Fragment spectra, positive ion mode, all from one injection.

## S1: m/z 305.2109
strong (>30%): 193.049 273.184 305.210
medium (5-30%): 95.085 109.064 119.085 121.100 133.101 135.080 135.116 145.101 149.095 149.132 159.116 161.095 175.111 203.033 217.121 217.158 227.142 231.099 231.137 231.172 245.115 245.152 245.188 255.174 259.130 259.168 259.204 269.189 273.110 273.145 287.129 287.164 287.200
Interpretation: The ion is C19H29O3+. Retention 15.9 min.
Peak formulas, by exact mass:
- m/z 95.085 C7H11+
- m/z 109.064 C7H9O+
- m/z 119.085 C9H11+
- m/z 121.100 C9H13+
- m/z 133.101 C10H13+
- m/z 135.080 C9H11O+
- m/z 135.116 C10H15+
- m/z 145.101 C11H13+
- m/z 149.095 C10H13O+
- m/z 149.132 C11H17+
- m/z 159.116 C12H15+
- m/z 161.095 C11H13O+
- m/z 175.111 C12H15O+
- m/z 217.121 C14H17O2+ loss of C5H12O
- m/z 217.158 C15H21O+ loss of C4H8O2
- m/z 227.142 C16H19O+ loss of C3H10O2
- m/z 231.137 C15H19O2+ loss of C4H10O
- m/z 245.152 C16H21O2+ loss of C3H8O
- m/z 245.188 C17H25O+ loss of C2H4O2
- m/z 255.174 C18H23O+ loss of CH6O2
- m/z 259.168 C17H23O2+ loss of C2H6O
- m/z 269.189 C19H25O+ loss of 2 H2O
- m/z 273.184 C18H25O2+ loss of CH4O
- m/z 287.200 C19H27O2+ loss of H2O
- m/z 305.210 C19H29O3+ precursor

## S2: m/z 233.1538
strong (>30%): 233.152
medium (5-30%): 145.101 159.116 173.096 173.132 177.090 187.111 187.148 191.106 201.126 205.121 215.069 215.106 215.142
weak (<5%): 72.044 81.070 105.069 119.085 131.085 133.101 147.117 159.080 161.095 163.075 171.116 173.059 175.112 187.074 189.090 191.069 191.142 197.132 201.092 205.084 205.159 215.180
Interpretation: The ion is C15H21O2+. Retention 15.6 min.
Peak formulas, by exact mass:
- m/z 81.070 C6H9+
- m/z 105.069 C8H9+
- m/z 119.085 C9H11+
- m/z 131.085 C10H11+
- m/z 133.101 C10H13+
- m/z 145.101 C11H13+ loss of C4H8O2
- m/z 147.117 C11H15+ loss of C4H6O2
- m/z 159.080 C11H11O+ loss of C4H10O
- m/z 159.116 C12H15+ loss of C3H6O2
- m/z 161.095 C11H13O+ loss of C4H8O
- m/z 163.075 C10H11O2+ loss of C5H10
- m/z 171.116 C13H15+ loss of C2H6O2
- m/z 173.096 C12H13O+ loss of C3H8O
- m/z 173.132 C13H17+ loss of C2H4O2
- m/z 175.112 C12H15O+ loss of C3H6O
- m/z 177.090 C11H13O2+ loss of C4H8
- m/z 187.111 C13H15O+ loss of C2H6O
- m/z 187.148 C14H19+ loss of CH2O2
- m/z 189.090 C12H13O2+ loss of C3H8
- m/z 191.106 C12H15O2+ loss of C3H6
- m/z 191.142 C13H19O+ loss of C2H2O
- m/z 197.132 C15H17+ loss of 2 H2O
- m/z 201.126 C14H17O+ loss of CH4O
- m/z 205.121 C13H17O2+ loss of C2H4
- m/z 205.159 C14H21O+ loss of CO
- m/z 215.142 C15H19O+ loss of H2O
- m/z 233.152 C15H21O2+ precursor

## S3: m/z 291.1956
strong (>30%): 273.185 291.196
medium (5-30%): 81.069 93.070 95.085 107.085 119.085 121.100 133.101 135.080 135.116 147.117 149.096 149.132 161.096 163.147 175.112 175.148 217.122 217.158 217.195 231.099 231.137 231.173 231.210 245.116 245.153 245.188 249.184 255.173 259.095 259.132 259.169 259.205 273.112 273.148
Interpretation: The ion is C18H27O3+. Retention 15.6 min.
Peak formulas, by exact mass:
- m/z 81.069 C6H9+
- m/z 93.070 C7H9+
- m/z 95.085 C7H11+
- m/z 107.085 C8H11+
- m/z 119.085 C9H11+
- m/z 121.100 C9H13+
- m/z 133.101 C10H13+
- m/z 135.080 C9H11O+
- m/z 135.116 C10H15+
- m/z 147.117 C11H15+
- m/z 149.096 C10H13O+
- m/z 149.132 C11H17+
- m/z 161.096 C11H13O+
- m/z 163.147 C12H19+
- m/z 175.112 C12H15O+
- m/z 175.148 C13H19+
- m/z 217.122 C14H17O2+ loss of C4H10O
- m/z 217.158 C15H21O+ loss of C3H6O2
- m/z 217.195 C16H25+ loss of C2H2O3
- m/z 231.137 C15H19O2+ loss of C3H8O
- m/z 231.173 C16H23O+ loss of C2H4O2
- m/z 245.153 C16H21O2+ loss of C2H6O
- m/z 245.188 C17H25O+ loss of CH2O2
- m/z 249.184 C16H25O2+ loss of C2H2O
- m/z 255.173 C18H23O+ loss of 2 H2O
- m/z 259.169 C17H23O2+ loss of CH4O
- m/z 273.185 C18H25O2+ loss of H2O
- m/z 291.196 C18H27O3+ precursor

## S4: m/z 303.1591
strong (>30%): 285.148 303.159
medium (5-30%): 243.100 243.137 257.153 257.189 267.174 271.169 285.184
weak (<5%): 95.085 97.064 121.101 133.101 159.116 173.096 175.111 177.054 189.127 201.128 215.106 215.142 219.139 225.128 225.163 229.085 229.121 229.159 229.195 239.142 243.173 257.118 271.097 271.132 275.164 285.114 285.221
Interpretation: The ion is C18H23O4+. Retention 15.6 min.
Peak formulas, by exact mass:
- m/z 95.085 C7H11+
- m/z 97.064 C6H9O+
- m/z 121.101 C9H13+
- m/z 133.101 C10H13+
- m/z 159.116 C12H15+
- m/z 173.096 C12H13O+
- m/z 175.111 C12H15O+
- m/z 177.054 C10H9O3+
- m/z 189.127 C13H17O+
- m/z 215.106 C14H15O2+ loss of C4H8O2
- m/z 215.142 C15H19O+ loss of C3H4O3
- m/z 225.163 C17H21+ loss of CH2O4
- m/z 229.085 C14H13O3+ loss of C4H10O
- m/z 229.121 C15H17O2+ loss of C3H6O2
- m/z 229.159 C16H21O+ loss of C2H2O3
- m/z 239.142 C17H19O+ loss of CH2O2 + H2O
- m/z 243.100 C15H15O3+ loss of C3H8O
- m/z 243.137 C16H19O2+ loss of C2H4O2
- m/z 257.153 C17H21O2+ loss of CH2O2
- m/z 271.132 C17H19O3+ loss of CH4O
- m/z 275.164 C17H23O3+ loss of CO
- m/z 285.148 C18H21O3+ loss of H2O
- m/z 303.159 C18H23O4+ precursor

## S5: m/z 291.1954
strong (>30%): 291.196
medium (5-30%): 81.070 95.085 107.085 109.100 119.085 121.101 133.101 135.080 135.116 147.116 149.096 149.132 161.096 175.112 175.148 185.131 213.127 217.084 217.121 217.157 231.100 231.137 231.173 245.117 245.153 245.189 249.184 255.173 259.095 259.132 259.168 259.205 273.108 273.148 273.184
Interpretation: The ion is C18H27O3+. Retention 15.8 min.
Peak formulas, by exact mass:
- m/z 81.070 C6H9+
- m/z 95.085 C7H11+
- m/z 107.085 C8H11+
- m/z 109.100 C8H13+
- m/z 119.085 C9H11+
- m/z 121.101 C9H13+
- m/z 133.101 C10H13+
- m/z 135.080 C9H11O+
- m/z 135.116 C10H15+
- m/z 147.116 C11H15+
- m/z 149.096 C10H13O+
- m/z 149.132 C11H17+
- m/z 161.096 C11H13O+
- m/z 175.112 C12H15O+
- m/z 175.148 C13H19+
- m/z 185.131 C14H17+
- m/z 213.127 C15H17O+ loss of C3H10O2
- m/z 217.121 C14H17O2+ loss of C4H10O
- m/z 217.157 C15H21O+ loss of C3H6O2
- m/z 231.137 C15H19O2+ loss of C3H8O
- m/z 231.173 C16H23O+ loss of C2H4O2
- m/z 245.153 C16H21O2+ loss of C2H6O
- m/z 245.189 C17H25O+ loss of CH2O2
- m/z 249.184 C16H25O2+ loss of C2H2O
- m/z 255.173 C18H23O+ loss of 2 H2O
- m/z 259.168 C17H23O2+ loss of CH4O
- m/z 273.184 C18H25O2+ loss of H2O
- m/z 291.196 C18H27O3+ precursor

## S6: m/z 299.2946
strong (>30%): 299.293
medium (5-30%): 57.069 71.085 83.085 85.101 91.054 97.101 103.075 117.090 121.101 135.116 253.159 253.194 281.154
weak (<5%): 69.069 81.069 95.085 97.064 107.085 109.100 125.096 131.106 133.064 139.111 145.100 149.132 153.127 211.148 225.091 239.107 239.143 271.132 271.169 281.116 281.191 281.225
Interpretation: Ion C19H39O2+, likely [M+H]+ of C19H38O2; structure open. Retention 16.0 min.
Peak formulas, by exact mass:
- m/z 57.069 C4H9+
- m/z 69.069 C5H9+
- m/z 71.085 C5H11+
- m/z 81.069 C6H9+
- m/z 83.085 C6H11+
- m/z 85.101 C6H13+
- m/z 95.085 C7H11+
- m/z 97.064 C6H9O+
- m/z 97.101 C7H13+
- m/z 103.075 C5H11O2+
- m/z 107.085 C8H11+
- m/z 109.100 C8H13+
- m/z 117.090 C6H13O2+
- m/z 121.101 C9H13+
- m/z 125.096 C8H13O+
- m/z 131.106 C7H15O2+
- m/z 135.116 C10H15+
- m/z 139.111 C9H15O+
- m/z 149.132 C11H17+
- m/z 153.127 C10H17O+
- m/z 299.293 C19H39O2+ precursor
Ranked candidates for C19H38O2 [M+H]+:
- Methyl stearate, CCCCCCCCCCCCCCCCCC(=O)OC 21%
- other 79%

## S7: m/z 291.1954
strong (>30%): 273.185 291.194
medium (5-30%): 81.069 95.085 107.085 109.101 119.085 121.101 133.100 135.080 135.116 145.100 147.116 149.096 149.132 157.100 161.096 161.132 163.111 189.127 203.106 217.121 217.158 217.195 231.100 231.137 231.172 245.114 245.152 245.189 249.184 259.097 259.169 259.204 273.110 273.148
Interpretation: The ion is C18H27O3+. Retention 15.7 min.
Peak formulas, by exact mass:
- m/z 81.069 C6H9+
- m/z 95.085 C7H11+
- m/z 107.085 C8H11+
- m/z 109.101 C8H13+
- m/z 119.085 C9H11+
- m/z 121.101 C9H13+
- m/z 133.100 C10H13+
- m/z 135.080 C9H11O+
- m/z 135.116 C10H15+
- m/z 145.100 C11H13+
- m/z 147.116 C11H15+
- m/z 149.096 C10H13O+
- m/z 149.132 C11H17+
- m/z 157.100 C12H13+
- m/z 161.096 C11H13O+
- m/z 161.132 C12H17+
- m/z 163.111 C11H15O+
- m/z 189.127 C13H17O+
- m/z 203.106 C13H15O2+ loss of C5H12O
- m/z 217.121 C14H17O2+ loss of C4H10O
- m/z 217.158 C15H21O+ loss of C3H6O2
- m/z 217.195 C16H25+ loss of C2H2O3
- m/z 231.137 C15H19O2+ loss of C3H8O
- m/z 245.152 C16H21O2+ loss of C2H6O
- m/z 245.189 C17H25O+ loss of CH2O2
- m/z 249.184 C16H25O2+ loss of C2H2O
- m/z 273.185 C18H25O2+ loss of H2O
- m/z 291.194 C18H27O3+ precursor

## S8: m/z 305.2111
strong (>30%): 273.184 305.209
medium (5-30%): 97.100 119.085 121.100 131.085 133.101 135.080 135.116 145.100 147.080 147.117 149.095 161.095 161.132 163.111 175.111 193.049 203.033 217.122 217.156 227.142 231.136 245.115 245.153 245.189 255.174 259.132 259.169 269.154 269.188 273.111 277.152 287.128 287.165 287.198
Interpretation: The ion is C19H29O3+. Retention 16.0 min.
Peak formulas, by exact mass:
- m/z 97.100 C7H13+
- m/z 119.085 C9H11+
- m/z 121.100 C9H13+
- m/z 131.085 C10H11+
- m/z 133.101 C10H13+
- m/z 135.080 C9H11O+
- m/z 135.116 C10H15+
- m/z 145.100 C11H13+
- m/z 147.080 C10H11O+
- m/z 147.117 C11H15+
- m/z 149.095 C10H13O+
- m/z 161.095 C11H13O+
- m/z 161.132 C12H17+
- m/z 163.111 C11H15O+
- m/z 175.111 C12H15O+
- m/z 217.122 C14H17O2+ loss of C5H12O
- m/z 227.142 C16H19O+ loss of C3H10O2
- m/z 245.153 C16H21O2+ loss of C3H8O
- m/z 245.189 C17H25O+ loss of C2H4O2
- m/z 255.174 C18H23O+ loss of CH6O2
- m/z 269.188 C19H25O+ loss of 2 H2O
- m/z 273.184 C18H25O2+ loss of CH4O
- m/z 305.209 C19H29O3+ precursor

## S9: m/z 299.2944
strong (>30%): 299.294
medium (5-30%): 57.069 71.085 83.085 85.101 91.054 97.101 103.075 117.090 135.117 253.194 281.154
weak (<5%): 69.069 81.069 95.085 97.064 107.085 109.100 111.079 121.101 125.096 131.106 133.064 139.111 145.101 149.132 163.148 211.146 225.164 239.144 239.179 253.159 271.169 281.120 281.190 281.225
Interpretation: Ion C19H39O2+, likely [M+H]+ of C19H38O2; structure open. Retention 15.6 min.
Peak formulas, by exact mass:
- m/z 57.069 C4H9+
- m/z 69.069 C5H9+
- m/z 71.085 C5H11+
- m/z 81.069 C6H9+
- m/z 83.085 C6H11+
- m/z 85.101 C6H13+
- m/z 95.085 C7H11+
- m/z 97.064 C6H9O+
- m/z 97.101 C7H13+
- m/z 103.075 C5H11O2+
- m/z 107.085 C8H11+
- m/z 109.100 C8H13+
- m/z 111.079 C7H11O+
- m/z 117.090 C6H13O2+
- m/z 121.101 C9H13+
- m/z 125.096 C8H13O+
- m/z 131.106 C7H15O2+
- m/z 135.117 C10H15+
- m/z 139.111 C9H15O+
- m/z 149.132 C11H17+
- m/z 163.148 C12H19+
- m/z 299.294 C19H39O2+ precursor
Ranked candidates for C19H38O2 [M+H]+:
- Methyl stearate, CCCCCCCCCCCCCCCCCC(=O)OC 21%
- other 79%

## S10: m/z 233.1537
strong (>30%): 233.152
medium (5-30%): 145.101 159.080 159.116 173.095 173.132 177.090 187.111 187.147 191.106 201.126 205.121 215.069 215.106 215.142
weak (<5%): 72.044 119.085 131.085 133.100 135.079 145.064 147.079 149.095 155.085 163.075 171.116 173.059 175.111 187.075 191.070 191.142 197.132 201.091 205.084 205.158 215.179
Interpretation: The ion is C15H21O2+. Retention 15.6 min.
Peak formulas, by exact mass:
- m/z 119.085 C9H11+
- m/z 131.085 C10H11+
- m/z 133.100 C10H13+
- m/z 135.079 C9H11O+ loss of C6H10O
- m/z 145.064 C10H9O+ loss of C5H12O
- m/z 145.101 C11H13+ loss of C4H8O2
- m/z 147.079 C10H11O+ loss of C5H10O
- m/z 149.095 C10H13O+ loss of C5H8O
- m/z 155.085 C12H11+ loss of C3H10O2
- m/z 159.080 C11H11O+ loss of C4H10O
- m/z 159.116 C12H15+ loss of C3H6O2
- m/z 163.075 C10H11O2+ loss of C5H10
- m/z 171.116 C13H15+ loss of C2H6O2
- m/z 173.095 C12H13O+ loss of C3H8O
- m/z 173.132 C13H17+ loss of C2H4O2
- m/z 175.111 C12H15O+ loss of C3H6O
- m/z 177.090 C11H13O2+ loss of C4H8
- m/z 187.111 C13H15O+ loss of C2H6O
- m/z 187.147 C14H19+ loss of CH2O2
- m/z 191.106 C12H15O2+ loss of C3H6
- m/z 191.142 C13H19O+ loss of C2H2O
- m/z 197.132 C15H17+ loss of 2 H2O
- m/z 201.126 C14H17O+ loss of CH4O
- m/z 205.121 C13H17O2+ loss of C2H4
- m/z 205.158 C14H21O+ loss of CO
- m/z 215.142 C15H19O+ loss of H2O
- m/z 233.152 C15H21O2+ precursor

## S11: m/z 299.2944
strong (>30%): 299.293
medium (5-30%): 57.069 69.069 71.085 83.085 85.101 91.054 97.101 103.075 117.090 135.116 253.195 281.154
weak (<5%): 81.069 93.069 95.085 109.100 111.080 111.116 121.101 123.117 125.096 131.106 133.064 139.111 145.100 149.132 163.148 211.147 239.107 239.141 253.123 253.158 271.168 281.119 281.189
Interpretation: Ion C19H39O2+, likely [M+H]+ of C19H38O2; structure open. Retention 15.8 min.
Peak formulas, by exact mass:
- m/z 57.069 C4H9+
- m/z 69.069 C5H9+
- m/z 71.085 C5H11+
- m/z 81.069 C6H9+
- m/z 83.085 C6H11+
- m/z 85.101 C6H13+
- m/z 93.069 C7H9+
- m/z 95.085 C7H11+
- m/z 97.101 C7H13+
- m/z 103.075 C5H11O2+
- m/z 109.100 C8H13+
- m/z 111.080 C7H11O+
- m/z 111.116 C8H15+
- m/z 117.090 C6H13O2+
- m/z 121.101 C9H13+
- m/z 123.117 C9H15+
- m/z 125.096 C8H13O+
- m/z 131.106 C7H15O2+
- m/z 135.116 C10H15+
- m/z 139.111 C9H15O+
- m/z 149.132 C11H17+
- m/z 163.148 C12H19+
- m/z 299.293 C19H39O2+ precursor
Ranked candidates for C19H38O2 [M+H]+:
- Methyl stearate, CCCCCCCCCCCCCCCCCC(=O)OC 21%
- other 79%

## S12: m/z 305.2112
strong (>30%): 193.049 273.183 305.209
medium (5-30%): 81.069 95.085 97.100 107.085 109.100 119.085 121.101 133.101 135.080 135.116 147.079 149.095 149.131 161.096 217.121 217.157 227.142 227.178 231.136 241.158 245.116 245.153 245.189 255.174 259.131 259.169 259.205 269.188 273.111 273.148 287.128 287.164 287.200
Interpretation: The ion is C19H29O3+. Retention 15.6 min.
Peak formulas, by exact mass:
- m/z 81.069 C6H9+
- m/z 95.085 C7H11+
- m/z 97.100 C7H13+
- m/z 107.085 C8H11+
- m/z 109.100 C8H13+
- m/z 119.085 C9H11+
- m/z 121.101 C9H13+
- m/z 133.101 C10H13+
- m/z 135.080 C9H11O+
- m/z 135.116 C10H15+
- m/z 147.079 C10H11O+
- m/z 149.095 C10H13O+
- m/z 149.131 C11H17+
- m/z 161.096 C11H13O+
- m/z 217.121 C14H17O2+ loss of C5H12O
- m/z 227.142 C16H19O+ loss of C3H10O2
- m/z 227.178 C17H23+ loss of C2H6O3
- m/z 231.136 C15H19O2+ loss of C4H10O
- m/z 241.158 C17H21O+ loss of C2H8O2
- m/z 245.153 C16H21O2+ loss of C3H8O
- m/z 245.189 C17H25O+ loss of C2H4O2
- m/z 255.174 C18H23O+ loss of CH6O2
- m/z 259.169 C17H23O2+ loss of C2H6O
- m/z 259.205 C18H27O+ loss of CH2O2
- m/z 273.183 C18H25O2+ loss of CH4O
- m/z 287.200 C19H27O2+ loss of H2O
- m/z 305.209 C19H29O3+ precursor

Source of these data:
Source given for the study: environmental samples
Acquired on: LTQ Orbitrap Elite
Study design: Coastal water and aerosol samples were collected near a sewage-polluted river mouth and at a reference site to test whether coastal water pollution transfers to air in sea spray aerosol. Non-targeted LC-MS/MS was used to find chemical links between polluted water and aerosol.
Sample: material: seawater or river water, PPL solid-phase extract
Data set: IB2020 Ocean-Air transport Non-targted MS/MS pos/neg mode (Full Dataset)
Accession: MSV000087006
